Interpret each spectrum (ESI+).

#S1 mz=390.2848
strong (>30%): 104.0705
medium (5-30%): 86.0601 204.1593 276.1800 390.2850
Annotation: Tentative composition C20H40NO6+. This ion alone may not settle the call. RT 3.8 min.
Annotated peaks: 204.1593 = C10H22NO3+ (loss of C10H18O3); 276.1800 = C13H26NO5+ (loss of C7H14O); 390.2850 = C20H40NO6+ precursor

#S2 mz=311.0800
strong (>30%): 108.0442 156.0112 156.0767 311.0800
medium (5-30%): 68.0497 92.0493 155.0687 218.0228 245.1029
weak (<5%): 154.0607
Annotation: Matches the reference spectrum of Sulfadimethoxine. Formula C12H14N4O4S, ion [M+H]+, structure COc1cc(NS(=O)(=O)c2ccc(N)cc2)nc(OC)n1. Ambiguous: Sulfadoxine (COc1ncnc(NS(=O)(=O)c2ccc(N)cc2)c1OC) fits too. Class: Benzenoids > Benzene and substituted derivatives. RT 3.7 min.
Annotated peaks: 92.0493 = C6H6N+; 108.0442 = C6H6NO+; 154.0607 = C6H8N3O2+ (loss of C6H7NO2S); 156.0112 = C6H6NO2S+ (loss of C6H9N3O2); 156.0767 = C6H10N3O2+ (loss of C6H5NO2S); 218.0228 = C6H8N3O4S+ (loss of C6H7N); 245.1029 = C12H13N4O2+ (loss of H2O2S); 311.0800 = C12H15N4O4S+ precursor

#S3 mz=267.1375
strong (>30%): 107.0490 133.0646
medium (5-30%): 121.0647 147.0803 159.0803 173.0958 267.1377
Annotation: Ion formula C18H19O2+; adduct and structure open. RT 3.7 min.
Annotated peaks: 107.0490 = C7H7O+ (loss of C11H12O); 121.0647 = C8H9O+ (loss of C10H10O); 133.0646 = C9H9O+ (loss of C9H10O); 147.0803 = C10H11O+ (loss of C8H8O); 159.0803 = C11H11O+ (loss of C7H8O); 173.0958 = C12H13O+ (loss of C6H6O); 267.1377 = C18H19O2+ precursor

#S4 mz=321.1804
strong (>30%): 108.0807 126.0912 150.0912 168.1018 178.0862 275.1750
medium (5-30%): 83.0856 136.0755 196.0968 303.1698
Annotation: Likely formula C17H24N2O4 ([M+H]+, ion C17H25N2O4+). RT 3.7 min.
Annotated peaks: 83.0856 = C6H11+; 108.0807 = C7H10N+; 126.0912 = C7H12NO+ (loss of C10H13NO3); 136.0755 = C8H10NO+ (loss of C9H15NO3); 150.0912 = C9H12NO+ (loss of C8H13NO3); 168.1018 = C9H14NO2+ (loss of C8H11NO2); 178.0862 = C10H12NO2+ (loss of C7H13NO2); 196.0968 = C10H14NO3+ (loss of C7H11NO); 275.1750 = C16H23N2O2+ (loss of CH2O2); 303.1698 = C17H23N2O3+ (loss of H2O)

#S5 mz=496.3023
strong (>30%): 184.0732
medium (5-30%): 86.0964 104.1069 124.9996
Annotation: [M+H]+ of PC 15:0, C23H46NO8P. RT 3.7 min.
Annotated peaks: 86.0964 = C5H12N+; 104.1069 = C5H14NO+; 124.9996 = C2H6O4P+; 184.0732 = C5H15NO4P+

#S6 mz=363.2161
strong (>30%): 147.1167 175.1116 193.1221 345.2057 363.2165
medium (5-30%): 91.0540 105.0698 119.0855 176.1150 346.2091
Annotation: Ion formula C21H31O5+; adduct and structure open. RT 3.6 min.
Annotated peaks: 91.0540 = C7H7+; 105.0698 = C8H9+; 119.0855 = C9H11+; 147.1167 = C11H15+; 175.1116 = C12H15O+ (loss of C9H16O4); 193.1221 = C12H17O2+ (loss of C9H14O3); 345.2057 = C21H29O4+ (loss of H2O); 363.2165 = C21H31O5+ precursor

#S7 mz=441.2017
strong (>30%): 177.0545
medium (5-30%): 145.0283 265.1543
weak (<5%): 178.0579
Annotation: C24H28N2O6, seen as [M+H]+. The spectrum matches Diferuloyl putrescine, C(CCNC(=O)C=Cc1ccc(O)c(OC)c1)CNC(=O)C=Cc1ccc(O)c(OC)c1 (MSI level 2). RT 3.7 min.
Annotated peaks: 145.0283 = C9H5O2+; 177.0545 = C10H9O3+ feruloyl acylium; 265.1543 = C14H21N2O3+ (*NCCCCNC(=O)C=Cc1ccc(O)c(OC)c1)

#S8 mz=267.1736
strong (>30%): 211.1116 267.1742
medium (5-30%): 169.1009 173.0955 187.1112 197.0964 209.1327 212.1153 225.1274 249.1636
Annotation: Ion formula C19H23O+; adduct and structure open. RT 3.8 min.
Annotated peaks: 169.1009 = C13H13+ (loss of C6H10O); 173.0955 = C12H13O+ (loss of C7H10); 187.1112 = C13H15O+ (loss of C6H8); 197.0964 = C14H13O+ (loss of C5H10); 209.1327 = C16H17+ (loss of C3H6O); 211.1116 = C15H15O+ (loss of C4H8); 225.1274 = C16H17O+ (loss of C3H6); 249.1636 = C19H21+ (loss of H2O); 267.1742 = C19H23O+ precursor

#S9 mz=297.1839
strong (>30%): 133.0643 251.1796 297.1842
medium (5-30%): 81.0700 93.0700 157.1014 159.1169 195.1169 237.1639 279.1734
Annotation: The ion is best explained as C20H25O2+. RT 3.7 min.
Annotated peaks: 81.0700 = C6H9+; 93.0700 = C7H9+; 133.0643 = C9H9O+ (loss of C11H16O); 157.1014 = C12H13+ (loss of C8H12O2); 159.1169 = C12H15+ (loss of C8H10O2); 195.1169 = C15H15+ (loss of C5H10O2); 237.1639 = C18H21+ (loss of C2H4O2); 251.1796 = C19H23+ (loss of CH2O2); 279.1734 = C20H23O+ (loss of H2O); 297.1842 = C20H25O2+ precursor

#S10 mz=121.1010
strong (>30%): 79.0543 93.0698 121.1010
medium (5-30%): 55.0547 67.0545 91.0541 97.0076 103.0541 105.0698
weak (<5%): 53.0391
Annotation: Ion formula C9H13+; adduct and structure open. RT 3.7 min.
Annotated peaks: 53.0391 = C4H5+ (loss of C5H8); 55.0547 = C4H7+ (loss of C5H6); 67.0545 = C5H7+ (loss of C4H6); 79.0543 = C6H7+ (loss of C3H6); 91.0541 = C7H7+ (loss of C2H6); 93.0698 = C7H9+ (loss of C2H4); 105.0698 = C8H9+ (loss of CH4); 121.1010 = C9H13+ precursor

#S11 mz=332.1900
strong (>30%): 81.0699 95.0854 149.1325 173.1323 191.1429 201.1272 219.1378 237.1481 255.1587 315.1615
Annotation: Ion formula C16H30NO4S+; adduct and structure open. RT 3.8 min.
Annotated peaks: 81.0699 = C6H9+; 95.0854 = C7H11+; 149.1325 = C11H17+ (loss of C5H13NO4S); 173.1323 = C13H17+ (loss of C3H13NO4S); 191.1429 = C13H19O+ (loss of C3H11NO3S); 201.1272 = C14H17O+ (loss of C2H13NO3S); 219.1378 = C14H19O2+ (loss of C2H11NO2S); 237.1481 = C14H21O3+ (loss of C2H9NOS); 255.1587 = C14H23O4+ (loss of C2H7NS); 315.1615 = C16H27O4S+ (loss of NH3)

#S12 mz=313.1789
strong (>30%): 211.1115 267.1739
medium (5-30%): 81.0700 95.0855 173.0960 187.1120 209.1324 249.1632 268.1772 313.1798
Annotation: Ion formula C20H25O3+; adduct and structure open. RT 3.8 min.
Annotated peaks: 81.0700 = C6H9+; 95.0855 = C7H11+; 173.0960 = C12H13O+ (loss of C8H12O2); 187.1120 = C13H15O+ (loss of C7H10O2); 209.1324 = C16H17+ (loss of C4H8O3); 211.1115 = C15H15O+ (loss of C5H10O2); 249.1632 = C19H21+ (loss of CH2O2 + H2O); 267.1739 = C19H23O+ (loss of CH2O2); 313.1798 = C20H25O3+ precursor

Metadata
Source: Mus musculus
Acquired on: Q Exactive
Latitude and longitude as deposited: 42.06 N, 87.67 W
Material: stool
Time: surgery
Extract: methanol-water (1:1)
Strain: C57BL/6N
Treatment: MV
Sleep: ad libitum
Method: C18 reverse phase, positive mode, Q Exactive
Project: ONR Primary - Stool
Tags: sleep, GNPS, ONR, Stool, Metabolomics
